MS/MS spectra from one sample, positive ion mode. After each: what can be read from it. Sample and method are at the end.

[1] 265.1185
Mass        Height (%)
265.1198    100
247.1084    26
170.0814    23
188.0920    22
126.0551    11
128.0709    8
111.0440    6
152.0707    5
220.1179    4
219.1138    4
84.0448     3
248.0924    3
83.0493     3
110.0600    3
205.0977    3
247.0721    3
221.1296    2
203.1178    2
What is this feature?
The ion is C13H17N2O4+. Possibly formed in the source. Observed at 1.2 min.
Peak assignments: m/z 83.0493 C5H7O+ | m/z 84.0448 C4H6NO+ | m/z 110.0600 C6H8NO+ | m/z 111.0440 C6H7O2+ | m/z 126.0551 C6H8NO2+ | m/z 128.0709 C6H10NO2+ | m/z 152.0707 C8H10NO2+ | m/z 170.0814 C8H12NO3+ (C5H5NO lost) | m/z 188.0920 C8H14NO4+ (C5H3N lost) | m/z 203.1178 C12H15N2O+ (CH2O3 lost) | m/z 205.0977 C11H13N2O2+ (C2H4O2 lost) | m/z 219.1138 C12H15N2O2+ (CH2O2 lost) | m/z 221.1296 C12H17N2O2+ (CO2 lost) | m/z 247.1084 C13H15N2O3+ (H2O lost) | m/z 248.0924 C13H14NO4+ (NH3 lost) | m/z 265.1198 C13H17N2O4+ precursor

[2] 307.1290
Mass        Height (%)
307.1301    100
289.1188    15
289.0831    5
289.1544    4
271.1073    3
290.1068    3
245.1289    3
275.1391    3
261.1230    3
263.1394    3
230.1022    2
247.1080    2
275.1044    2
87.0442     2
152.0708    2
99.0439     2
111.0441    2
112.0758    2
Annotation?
The ion is C15H19N2O5+. Observed at 1.3 min.
Peak assignments: m/z 87.0442 C4H7O2+ | m/z 99.0439 C5H7O2+ | m/z 111.0441 C6H7O2+ | m/z 112.0758 C6H10NO+ | m/z 152.0708 C8H10NO2+ | m/z 230.1022 C10H16NO5+ (C5H3N lost) | m/z 245.1289 C14H17N2O2+ (CH2O3 lost) | m/z 247.1080 C13H15N2O3+ (C2H4O2 lost) | m/z 261.1230 C14H17N2O3+ (CH2O2 lost) | m/z 263.1394 C14H19N2O3+ (CO2 lost) | m/z 271.1073 C15H15N2O3+ (2 H2O lost) | m/z 289.1188 C15H17N2O4+ (H2O lost) | m/z 307.1301 C15H19N2O5+ precursor

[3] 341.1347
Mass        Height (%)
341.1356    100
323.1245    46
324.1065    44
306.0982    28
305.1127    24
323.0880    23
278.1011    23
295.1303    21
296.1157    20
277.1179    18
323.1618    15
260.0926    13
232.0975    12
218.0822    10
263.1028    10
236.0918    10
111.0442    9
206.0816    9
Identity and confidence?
The ion is C15H21N2O7+. This ion alone may not settle the call. Observed at 1.4 min.
Peak assignments: m/z 111.0442 C6H7O2+ | m/z 206.0816 C11H12NO3+ | m/z 218.0822 C12H12NO3+ | m/z 232.0975 C13H14NO3+ | m/z 236.0918 C12H14NO4+ | m/z 260.0926 C14H14NO4+ (CH7NO3 lost) | m/z 263.1028 C13H15N2O4+ (C2H6O3 lost) | m/z 277.1179 C14H17N2O4+ (CH2O2 + H2O lost) | m/z 305.1127 C15H17N2O5+ (2 H2O lost) | m/z 306.0982 C15H16NO6+ (H2O + NH3 lost) | m/z 323.1245 C15H19N2O6+ (H2O lost) | m/z 341.1356 C15H21N2O7+ precursor

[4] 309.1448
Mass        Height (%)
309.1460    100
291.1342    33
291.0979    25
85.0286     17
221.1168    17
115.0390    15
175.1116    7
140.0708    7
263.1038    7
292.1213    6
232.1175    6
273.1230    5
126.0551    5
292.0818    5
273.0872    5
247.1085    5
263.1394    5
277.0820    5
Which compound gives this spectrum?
The ion is C15H21N2O5+. Observed at 1.4 min.
Peak assignments: m/z 85.0286 C4H5O2+ | m/z 115.0390 C5H7O3+ | m/z 126.0551 C6H8NO2+ | m/z 140.0708 C7H10NO2+ | m/z 175.1116 C12H15O+ | m/z 221.1168 C13H17O3+ (C2H4N2O2 lost) | m/z 232.1175 C10H18NO5+ (C5H3N lost) | m/z 247.1085 C13H15N2O3+ (C2H6O2 lost) | m/z 263.1038 C13H15N2O4+ (C2H6O lost) | m/z 263.1394 C14H19N2O3+ (CH2O2 lost) | m/z 273.1230 C15H17N2O3+ (2 H2O lost) | m/z 291.1342 C15H19N2O4+ (H2O lost) | m/z 309.1460 C15H21N2O5+ precursor

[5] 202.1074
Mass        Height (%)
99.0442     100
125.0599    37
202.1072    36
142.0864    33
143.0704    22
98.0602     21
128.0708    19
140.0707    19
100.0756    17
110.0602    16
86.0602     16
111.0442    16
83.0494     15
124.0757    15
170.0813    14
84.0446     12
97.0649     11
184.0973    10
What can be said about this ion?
The ion is C9H16NO4+. Observed at 1.4 min.
Peak assignments: m/z 83.0494 C5H7O+ | m/z 84.0446 C4H6NO+ | m/z 86.0602 C4H8NO+ | m/z 97.0649 C6H9O+ | m/z 98.0602 C5H8NO+ | m/z 99.0442 C5H7O2+ | m/z 100.0756 C5H10NO+ | m/z 110.0602 C6H8NO+ (C3H8O3 lost) | m/z 111.0442 C6H7O2+ (C3H9NO2 lost) | m/z 124.0757 C7H10NO+ (C2H6O3 lost) | m/z 125.0599 C7H9O2+ (C2H7NO2 lost) | m/z 128.0708 C6H10NO2+ (C3H6O2 lost) | m/z 140.0707 C7H10NO2+ (C2H6O2 lost) | m/z 142.0864 C7H12NO2+ (C2H4O2 lost) | m/z 143.0704 C7H11O3+ (C2H5NO lost) | m/z 170.0813 C8H12NO3+ (CH4O lost) | m/z 184.0973 C9H14NO3+ (H2O lost) | m/z 202.1072 C9H16NO4+ precursor

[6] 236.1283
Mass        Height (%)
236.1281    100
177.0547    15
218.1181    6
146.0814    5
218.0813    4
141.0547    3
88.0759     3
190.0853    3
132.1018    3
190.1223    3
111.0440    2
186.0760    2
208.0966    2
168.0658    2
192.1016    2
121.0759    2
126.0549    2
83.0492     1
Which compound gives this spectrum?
The ion is C13H18NO3+. Observed at 1.4 min.
Peak assignments: m/z 83.0492 C5H7O+ | m/z 88.0759 C4H10NO+ | m/z 111.0440 C6H7O2+ | m/z 126.0549 C6H8NO2+ | m/z 132.1018 C6H14NO2+ | m/z 141.0547 C7H9O3+ (C6H9N lost) | m/z 146.0814 C6H12NO3+ (C7H6 lost) | m/z 168.0658 C8H10NO3+ (C5H8 lost) | m/z 177.0547 C10H9O3+ (C3H9N lost) | m/z 190.1223 C12H16NO+ (CH2O2 lost) | m/z 192.1016 C11H14NO2+ (C2H4O lost) | m/z 208.0966 C11H14NO3+ (C2H4 lost) | m/z 218.1181 C13H16NO2+ (H2O lost) | m/z 236.1281 C13H18NO3+ precursor

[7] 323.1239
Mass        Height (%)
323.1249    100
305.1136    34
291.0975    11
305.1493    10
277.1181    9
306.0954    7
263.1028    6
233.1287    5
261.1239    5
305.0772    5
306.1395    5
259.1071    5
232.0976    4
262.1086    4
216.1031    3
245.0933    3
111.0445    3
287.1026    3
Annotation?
The ion is C15H19N2O6+. Observed at 1.4 min.
Peak assignments: m/z 111.0445 C6H7O2+ | m/z 216.1031 C13H14NO2+ | m/z 232.0976 C13H14NO3+ (C2H5NO3 lost) | m/z 233.1287 C13H17N2O2+ (C2H2O4 lost) | m/z 245.0933 C13H13N2O3+ (C2H6O3 lost) | m/z 259.1071 C14H15N2O3+ (CH2O2 + H2O lost) | m/z 261.1239 C14H17N2O3+ (CH2O3 lost) | m/z 262.1086 C14H16NO4+ (CH3NO2 lost) | m/z 263.1028 C13H15N2O4+ (C2H4O2 lost) | m/z 277.1181 C14H17N2O4+ (CH2O2 lost) | m/z 287.1026 C15H15N2O4+ (2 H2O lost) | m/z 291.0975 C14H15N2O5+ (CH4O lost) | m/z 305.1136 C15H17N2O5+ (H2O lost) | m/z 323.1249 C15H19N2O6+ precursor

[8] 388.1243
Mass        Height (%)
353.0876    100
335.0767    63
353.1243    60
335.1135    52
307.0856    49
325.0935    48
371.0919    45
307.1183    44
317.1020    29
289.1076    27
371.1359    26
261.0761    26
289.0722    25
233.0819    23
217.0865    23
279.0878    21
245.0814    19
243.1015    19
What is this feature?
Likely formula C16H18O10 ([M+NH4]+, ion C16H22NO10+). Observed at 1.6 min.
Peak assignments: m/z 217.0865 C13H13O3+ | m/z 233.0819 C13H13O4+ | m/z 243.1015 C15H15O3+ | m/z 245.0814 C14H13O4+ | m/z 261.0761 C14H13O5+ | m/z 335.0767 C16H15O8+ (2 H2O + NH3 lost) | m/z 353.0876 C16H17O9+ (H2O + NH3 lost)

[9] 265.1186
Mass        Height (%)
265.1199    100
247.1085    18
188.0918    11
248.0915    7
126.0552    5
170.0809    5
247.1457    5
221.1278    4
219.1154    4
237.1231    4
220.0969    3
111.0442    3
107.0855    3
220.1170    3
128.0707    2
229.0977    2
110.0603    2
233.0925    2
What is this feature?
The ion is C13H17N2O4+. Observed at 1.6 min.
Peak assignments: m/z 107.0855 C8H11+ | m/z 110.0603 C6H8NO+ | m/z 111.0442 C6H7O2+ | m/z 126.0552 C6H8NO2+ | m/z 128.0707 C6H10NO2+ | m/z 170.0809 C8H12NO3+ (C5H5NO lost) | m/z 188.0918 C8H14NO4+ (C5H3N lost) | m/z 220.0969 C12H14NO3+ (CH3NO lost) | m/z 221.1278 C12H17N2O2+ (CO2 lost) | m/z 229.0977 C13H13N2O2+ (2 H2O lost) | m/z 233.0925 C12H13N2O3+ (CH4O lost) | m/z 237.1231 C12H17N2O3+ (CO lost) | m/z 247.1085 C13H15N2O3+ (H2O lost) | m/z 248.0915 C13H14NO4+ (NH3 lost) | m/z 265.1199 C13H17N2O4+ precursor

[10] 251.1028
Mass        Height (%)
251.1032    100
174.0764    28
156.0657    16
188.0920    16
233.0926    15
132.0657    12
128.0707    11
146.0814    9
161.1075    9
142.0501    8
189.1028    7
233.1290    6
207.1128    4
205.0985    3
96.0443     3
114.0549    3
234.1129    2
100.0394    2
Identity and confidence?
The ion is C12H15N2O4+. Observed at 1.6 min.
Peak assignments: m/z 96.0443 C5H6NO+ | m/z 100.0394 C4H6NO2+ | m/z 114.0549 C5H8NO2+ | m/z 128.0707 C6H10NO2+ | m/z 132.0657 C5H10NO3+ | m/z 142.0501 C6H8NO3+ | m/z 146.0814 C6H12NO3+ | m/z 156.0657 C7H10NO3+ (C5H5NO lost) | m/z 161.1075 C10H13N2+ (C2H2O4 lost) | m/z 174.0764 C7H12NO4+ (C5H3N lost) | m/z 189.1028 C11H13N2O+ (CH2O3 lost) | m/z 207.1128 C11H15N2O2+ (CO2 lost) | m/z 233.0926 C12H13N2O3+ (H2O lost) | m/z 251.1032 C12H15N2O4+ precursor

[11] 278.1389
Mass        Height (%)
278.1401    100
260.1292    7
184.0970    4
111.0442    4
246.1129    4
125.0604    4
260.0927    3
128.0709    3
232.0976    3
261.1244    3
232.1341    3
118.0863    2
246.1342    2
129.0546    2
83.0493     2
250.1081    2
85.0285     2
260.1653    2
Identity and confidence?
The ion is C15H20NO4+. Observed at 1.6 min.
Peak assignments: m/z 83.0493 C5H7O+ | m/z 85.0285 C4H5O2+ | m/z 111.0442 C6H7O2+ | m/z 118.0863 C5H12NO2+ | m/z 125.0604 C7H9O2+ | m/z 128.0709 C6H10NO2+ | m/z 129.0546 C6H9O3+ | m/z 184.0970 C9H14NO3+ (C6H6O lost) | m/z 232.0976 C13H14NO3+ (C2H6O lost) | m/z 232.1341 C14H18NO2+ (CH2O2 lost) | m/z 246.1129 C14H16NO3+ (CH4O lost) | m/z 250.1081 C13H16NO4+ (C2H4 lost) | m/z 260.1292 C15H18NO3+ (H2O lost) | m/z 278.1401 C15H20NO4+ precursor

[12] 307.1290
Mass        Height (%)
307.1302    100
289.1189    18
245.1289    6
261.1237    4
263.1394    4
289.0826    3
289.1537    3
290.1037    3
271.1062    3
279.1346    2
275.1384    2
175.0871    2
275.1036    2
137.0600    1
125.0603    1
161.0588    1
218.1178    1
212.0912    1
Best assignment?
The ion is C15H19N2O5+. Observed at 1.7 min.
Peak assignments: m/z 125.0603 C7H9O2+ | m/z 137.0600 C8H9O2+ | m/z 175.0871 C10H11N2O+ | m/z 212.0912 C10H14NO4+ (C5H5NO lost) | m/z 218.1178 C13H16NO2+ (C2H3NO3 lost) | m/z 245.1289 C14H17N2O2+ (CH2O3 lost) | m/z 261.1237 C14H17N2O3+ (CH2O2 lost) | m/z 263.1394 C14H19N2O3+ (CO2 lost) | m/z 275.1036 C14H15N2O4+ (CH4O lost) | m/z 279.1346 C14H19N2O4+ (CO lost) | m/z 289.1189 C15H17N2O4+ (H2O lost) | m/z 307.1302 C15H19N2O5+ precursor

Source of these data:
Source given for the study: Ocean Environmental Samples
MS platform: Q Exactive
Method: Q Exactive LC-MS
Data set: 220420 PlumesBlooms EnvMetabOrbi
Accession: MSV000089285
